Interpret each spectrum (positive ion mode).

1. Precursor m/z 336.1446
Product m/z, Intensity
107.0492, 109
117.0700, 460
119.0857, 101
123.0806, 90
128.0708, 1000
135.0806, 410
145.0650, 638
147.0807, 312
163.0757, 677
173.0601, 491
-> The ion is C17H22NO6+. RT = 227 s.
Annotated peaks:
- 173.0601 C11H9O2+ (loss of C6H13NO4)
- 163.0757 C10H11O2+ (loss of C7H11NO4)
- 147.0807 C10H11O+ (loss of C7H11NO5)
- 145.0650 C10H9O+ (loss of C7H13NO5)
- 135.0806 C9H11O+
- 128.0708 C6H10NO2+
- 123.0806 C8H11O+
- 119.0857 C9H11+
- 117.0700 C9H9+
- 107.0492 C7H7O+

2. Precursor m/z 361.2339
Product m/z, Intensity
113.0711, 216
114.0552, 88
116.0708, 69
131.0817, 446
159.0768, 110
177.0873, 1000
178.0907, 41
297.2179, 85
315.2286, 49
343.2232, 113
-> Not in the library, but it fragments like 3-hydroxyundecanoyl glutamic acid (CCCCCCCCC(O)CC(=O)NC(CCC(=O)O)C(=O)O) offset by +29.0265 = +CH3N. Formula C17H32N2O6, [M+H]+. The scaffold is a hypothesis. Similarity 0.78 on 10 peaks. RT = 232 s.
Annotated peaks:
- 343.2232 C17H31N2O5+ (loss of H2O)
- 315.2286 C16H31N2O4+ (loss of CH2O2)
- 177.0873 C6H13N2O4+ (loss of C11H20O2)
- 159.0768 C6H11N2O3+
- 131.0817 C5H11N2O2+
- 114.0552 C5H8NO2+
- 113.0711 C5H9N2O+

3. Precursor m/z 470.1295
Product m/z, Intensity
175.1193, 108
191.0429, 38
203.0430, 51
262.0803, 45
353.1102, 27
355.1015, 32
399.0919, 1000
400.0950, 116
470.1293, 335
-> Unknown. RT = 234 s

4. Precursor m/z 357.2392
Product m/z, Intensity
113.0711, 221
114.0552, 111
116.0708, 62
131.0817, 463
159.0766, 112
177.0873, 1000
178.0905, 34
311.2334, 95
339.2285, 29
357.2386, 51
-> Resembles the [M+H-H2O]+ spectrum of 3-hydroxylauroyl threonine (CCCCCCCCCC(O)CC(=O)NC(C(=O)O)C(C)O, m/z 300.2169); the precursor differs by +C2H3NO. Ion formula C18H33N2O5+. The formula is firmer than the structure. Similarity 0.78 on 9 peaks. RT = 235 s.
Annotated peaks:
- 357.2386 C18H33N2O5+ (precursor)
- 339.2285 C18H31N2O4+ (loss of H2O)
- 311.2334 C17H31N2O3+ (loss of CH2O2)
- 177.0873 C6H13N2O4+ (loss of C12H20O)
- 159.0766 C6H11N2O3+ (loss of C12H22O2)
- 131.0817 C5H11N2O2+
- 116.0708 C5H10NO2+
- 113.0711 C5H9N2O+

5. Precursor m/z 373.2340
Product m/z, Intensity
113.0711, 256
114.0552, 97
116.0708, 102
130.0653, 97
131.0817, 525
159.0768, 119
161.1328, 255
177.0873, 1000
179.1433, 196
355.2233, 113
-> C18H33N2O6+; most likely C18H32N2O6 as [M+H]+. No structure assigned. RT = 238 s.
Annotated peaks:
- 355.2233 C18H31N2O5+ (loss of H2O)
- 179.1433 C12H19O+ (loss of C6H14N2O5)
- 177.0873 C6H13N2O4+ (loss of C12H20O2)
- 161.1328 C12H17+
- 159.0768 C6H11N2O3+
- 131.0817 C5H11N2O2+
- 130.0653 C9H8N+
- 116.0708 C5H10NO2+
- 114.0552 C5H8NO2+
- 113.0711 C5H9N2O+

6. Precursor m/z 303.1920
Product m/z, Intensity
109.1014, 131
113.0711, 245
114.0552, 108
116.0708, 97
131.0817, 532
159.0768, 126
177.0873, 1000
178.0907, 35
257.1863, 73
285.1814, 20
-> C14H27N2O5+; most likely C14H26N2O5 as [M+H]+. No structure assigned. Likely class: Carboxylic acids and derivatives. RT = 241 s.
Annotated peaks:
- 257.1863 C13H25N2O3+ (loss of CH2O2)
- 177.0873 C6H13N2O4+ (loss of C8H14O)
- 159.0768 C6H11N2O3+ (loss of C8H16O2)
- 131.0817 C5H11N2O2+ (loss of C9H16O3)
- 116.0708 C5H10NO2+ (loss of C9H17NO3)
- 114.0552 C5H8NO2+ (loss of C9H19NO3)
- 113.0711 C5H9N2O+ (loss of C9H18O4)
- 109.1014 C8H13+ (loss of C6H14N2O5)

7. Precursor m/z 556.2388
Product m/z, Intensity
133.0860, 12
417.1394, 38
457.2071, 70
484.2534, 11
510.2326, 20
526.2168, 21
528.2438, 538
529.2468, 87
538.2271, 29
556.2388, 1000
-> No confident match or formula. RT = 242 s

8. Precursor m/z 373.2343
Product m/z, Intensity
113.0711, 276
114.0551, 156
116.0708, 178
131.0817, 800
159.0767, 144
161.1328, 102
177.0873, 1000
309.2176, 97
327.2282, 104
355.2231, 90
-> C18H33N2O6+; most likely C18H32N2O6 as [M+H]+. No structure assigned. RT = 243 s.
Annotated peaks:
- 355.2231 C18H31N2O5+ (loss of H2O)
- 327.2282 C17H31N2O4+ (loss of CH2O2)
- 309.2176 C17H29N2O3+ (loss of CH2O2 + H2O)
- 177.0873 C6H13N2O4+ (loss of C12H20O2)
- 161.1328 C12H17+
- 159.0767 C6H11N2O3+
- 131.0817 C5H11N2O2+
- 116.0708 C5H10NO2+
- 114.0551 C5H8NO2+
- 113.0711 C5H9N2O+

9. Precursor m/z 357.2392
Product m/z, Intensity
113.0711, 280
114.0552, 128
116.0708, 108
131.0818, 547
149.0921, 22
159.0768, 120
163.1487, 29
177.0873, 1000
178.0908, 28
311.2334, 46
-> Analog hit: 3-hydroxylauroyl threonine | CCCCCCCCCC(O)CC(=O)NC(C(=O)O)C(C)O | [M+H-H2O]+ | delta +57.0215 | +C2H3NO. That gives C18H33N2O5+. The link is tentative. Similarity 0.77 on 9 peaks. RT = 244 s.
Annotated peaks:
- 311.2334 C17H31N2O3+ (loss of CH2O2)
- 177.0873 C6H13N2O4+ (loss of C12H20O)
- 163.1487 C12H19+ (loss of C6H14N2O5)
- 159.0768 C6H11N2O3+ (loss of C12H22O2)
- 131.0818 C5H11N2O2+
- 116.0708 C5H10NO2+
- 113.0711 C5H9N2O+

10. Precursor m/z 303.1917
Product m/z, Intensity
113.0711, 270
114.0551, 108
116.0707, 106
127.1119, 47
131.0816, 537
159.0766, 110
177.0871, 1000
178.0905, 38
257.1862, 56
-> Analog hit: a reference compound | CCCCCCCC(=O)NC(CCO)C(=O)O | [M+H]+ | delta +57.0215 | +C2H3NO. Formula C14H26N2O5, [M+H]+. The link is tentative. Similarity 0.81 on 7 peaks. RT = 248 s.
Annotated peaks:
- 257.1862 C13H25N2O3+ (loss of CH2O2)
- 177.0871 C6H13N2O4+ (loss of C8H14O)
- 159.0766 C6H11N2O3+ (loss of C8H16O2)
- 131.0816 C5H11N2O2+ (loss of C9H16O3)
- 127.1119 C8H15O+ (loss of C6H12N2O4)
- 116.0707 C5H10NO2+ (loss of C9H17NO3)
- 113.0711 C5H9N2O+ (loss of C9H18O4)

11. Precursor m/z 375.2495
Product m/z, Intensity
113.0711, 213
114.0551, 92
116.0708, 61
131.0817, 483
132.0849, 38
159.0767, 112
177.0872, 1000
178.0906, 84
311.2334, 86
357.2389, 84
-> C18H35N2O6+; most likely C18H34N2O6 as [M+H]+. No structure assigned. Likely class: Carboxylic acids and derivatives. RT = 255 s.
Annotated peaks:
- 357.2389 C18H33N2O5+ (loss of H2O)
- 311.2334 C17H31N2O3+ (loss of CH2O2 + H2O)
- 177.0872 C6H13N2O4+ (loss of C12H22O2)
- 159.0767 C6H11N2O3+
- 131.0817 C5H11N2O2+
- 116.0708 C5H10NO2+
- 114.0551 C5H8NO2+
- 113.0711 C5H9N2O+

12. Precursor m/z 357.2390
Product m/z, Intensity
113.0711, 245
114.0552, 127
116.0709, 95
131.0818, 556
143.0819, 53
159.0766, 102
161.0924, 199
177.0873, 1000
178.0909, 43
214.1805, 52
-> Tentative composition C18H33N2O5+. Likely class: Carboxylic acids and derivatives. RT = 255 s.
Annotated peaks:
- 214.1805 C12H24NO2+ (loss of C6H9NO3)
- 177.0873 C6H13N2O4+ (loss of C12H20O)
- 161.0924 C6H13N2O3+ (loss of C12H20O2)
- 159.0766 C6H11N2O3+ (loss of C12H22O2)
- 143.0819 C6H11N2O2+
- 131.0818 C5H11N2O2+
- 116.0709 C5H10NO2+
- 114.0552 C5H8NO2+
- 113.0711 C5H9N2O+

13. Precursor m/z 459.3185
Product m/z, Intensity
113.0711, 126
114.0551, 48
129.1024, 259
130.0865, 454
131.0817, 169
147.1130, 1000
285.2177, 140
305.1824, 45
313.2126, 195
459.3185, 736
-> C22H43N4O6+; most likely C22H42N4O6 as [M+H]+. No structure assigned. Likely class: Carboxylic acids and derivatives. RT = 261 s.
Annotated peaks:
- 459.3185 C22H43N4O6+ (precursor)
- 313.2126 C16H29N2O4+ (loss of C6H14N2O2)
- 305.1824 C12H25N4O5+ (loss of C10H18O)
- 285.2177 C15H29N2O3+ (loss of C7H14N2O3)
- 147.1130 C6H15N2O2+
- 131.0817 C5H11N2O2+
- 130.0865 C6H12NO2+
- 129.1024 C6H13N2O+
- 114.0551 C5H8NO2+
- 113.0711 C5H9N2O+

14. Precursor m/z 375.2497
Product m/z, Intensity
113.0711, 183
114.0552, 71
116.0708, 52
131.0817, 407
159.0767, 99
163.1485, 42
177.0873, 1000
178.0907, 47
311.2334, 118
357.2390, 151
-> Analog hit: 3-hydroxylauroyl threonine | CCCCCCCCCC(O)CC(=O)NC(C(=O)O)C(C)O | [M+H]+ | delta +57.0215 | +C2H3NO. That gives C18H34N2O6 ([M+H]+). The scaffold is a hypothesis. RT = 262 s.
Annotated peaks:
- 357.2390 C18H33N2O5+ (loss of H2O)
- 311.2334 C17H31N2O3+ (loss of CH2O2 + H2O)
- 177.0873 C6H13N2O4+ (loss of C12H22O2)
- 163.1485 C12H19+
- 159.0767 C6H11N2O3+
- 131.0817 C5H11N2O2+
- 113.0711 C5H9N2O+

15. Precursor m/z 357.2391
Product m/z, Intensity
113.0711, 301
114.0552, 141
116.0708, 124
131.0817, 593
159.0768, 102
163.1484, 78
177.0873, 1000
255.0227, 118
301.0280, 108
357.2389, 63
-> Tentative composition C18H33N2O5+. Likely class: Carboxylic acids and derivatives. RT = 263 s.
Annotated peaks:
- 357.2389 C18H33N2O5+ (precursor)
- 177.0873 C6H13N2O4+ (loss of C12H20O)
- 163.1484 C12H19+ (loss of C6H14N2O5)
- 159.0768 C6H11N2O3+ (loss of C12H22O2)
- 131.0817 C5H11N2O2+
- 116.0708 C5H10NO2+
- 114.0552 C5H8NO2+
- 113.0711 C5H9N2O+

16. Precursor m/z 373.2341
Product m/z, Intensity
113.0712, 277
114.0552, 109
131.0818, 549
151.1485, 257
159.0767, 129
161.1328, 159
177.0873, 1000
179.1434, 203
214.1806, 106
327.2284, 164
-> C18H33N2O6+; most likely C18H32N2O6 as [M+H]+. No structure assigned. RT = 264 s.
Annotated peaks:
- 327.2284 C17H31N2O4+ (loss of CH2O2)
- 214.1806 C12H24NO2+ (loss of C6H9NO4)
- 179.1434 C12H19O+ (loss of C6H14N2O5)
- 177.0873 C6H13N2O4+ (loss of C12H20O2)
- 161.1328 C12H17+
- 159.0767 C6H11N2O3+
- 151.1485 C11H19+
- 131.0818 C5H11N2O2+
- 114.0552 C5H8NO2+
- 113.0712 C5H9N2O+

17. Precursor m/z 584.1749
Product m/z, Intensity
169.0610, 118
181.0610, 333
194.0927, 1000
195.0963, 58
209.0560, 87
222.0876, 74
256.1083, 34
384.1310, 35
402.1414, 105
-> Not annotated. RT = 265 s

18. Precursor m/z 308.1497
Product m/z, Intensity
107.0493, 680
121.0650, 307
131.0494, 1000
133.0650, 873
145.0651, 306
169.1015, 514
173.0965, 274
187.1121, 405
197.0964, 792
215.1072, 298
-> Tentative composition C16H22NO5+. RT = 269 s.
Annotated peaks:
- 215.1072 C14H15O2+ (loss of C2H7NO3)
- 197.0964 C14H13O+ (loss of C2H9NO4)
- 187.1121 C13H15O+ (loss of C3H7NO4)
- 173.0965 C12H13O+ (loss of C4H9NO4)
- 169.1015 C13H13+ (loss of C3H9NO5)
- 145.0651 C10H9O+ (loss of C6H13NO4)
- 133.0650 C9H9O+ (loss of C7H13NO4)
- 131.0494 C9H7O+ (loss of C7H15NO4)
- 121.0650 C8H9O+ (loss of C8H13NO4)
- 107.0493 C7H7O+

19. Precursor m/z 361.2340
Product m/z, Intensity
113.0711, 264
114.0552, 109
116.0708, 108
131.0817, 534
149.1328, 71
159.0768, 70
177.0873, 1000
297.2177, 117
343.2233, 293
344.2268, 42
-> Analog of 3-hydroxyundecanoyl glutamic acid (CCCCCCCCC(O)CC(=O)NC(CCC(=O)O)C(=O)O); mass difference +29.0265, +CH3N. Ion C17H33N2O6+, neutral C17H32N2O6. The link is tentative. RT = 271 s.
Annotated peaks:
- 343.2233 C17H31N2O5+ (loss of H2O)
- 177.0873 C6H13N2O4+ (loss of C11H20O2)
- 159.0768 C6H11N2O3+
- 149.1328 C11H17+
- 131.0817 C5H11N2O2+
- 114.0552 C5H8NO2+
- 113.0711 C5H9N2O+

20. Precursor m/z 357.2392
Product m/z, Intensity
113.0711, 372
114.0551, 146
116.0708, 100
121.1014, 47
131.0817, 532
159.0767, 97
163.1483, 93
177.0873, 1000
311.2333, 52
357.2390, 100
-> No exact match. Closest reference: 3-hydroxylauroyl glutamic acid, CCCCCCCCCC(O)CC(=O)NC(CCC(=O)O)C(=O)O ([M+H-H2O]+ 328.2118), shifted by +29.0265 (+CH3N). That gives C18H33N2O5+. Treat the relationship as a lead only. RT = 272 s.
Annotated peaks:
- 357.2390 C18H33N2O5+ (precursor)
- 311.2333 C17H31N2O3+ (loss of CH2O2)
- 177.0873 C6H13N2O4+ (loss of C12H20O)
- 163.1483 C12H19+ (loss of C6H14N2O5)
- 159.0767 C6H11N2O3+ (loss of C12H22O2)
- 131.0817 C5H11N2O2+
- 121.1014 C9H13+
- 114.0551 C5H8NO2+
- 113.0711 C5H9N2O+

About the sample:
Source: Streptomyces sp.
MS platform: Q Exactive
Extract: methanol
Material: culture extract
Time: 14 days
Method: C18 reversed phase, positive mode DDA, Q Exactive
Medium: ISP-2 agar
Data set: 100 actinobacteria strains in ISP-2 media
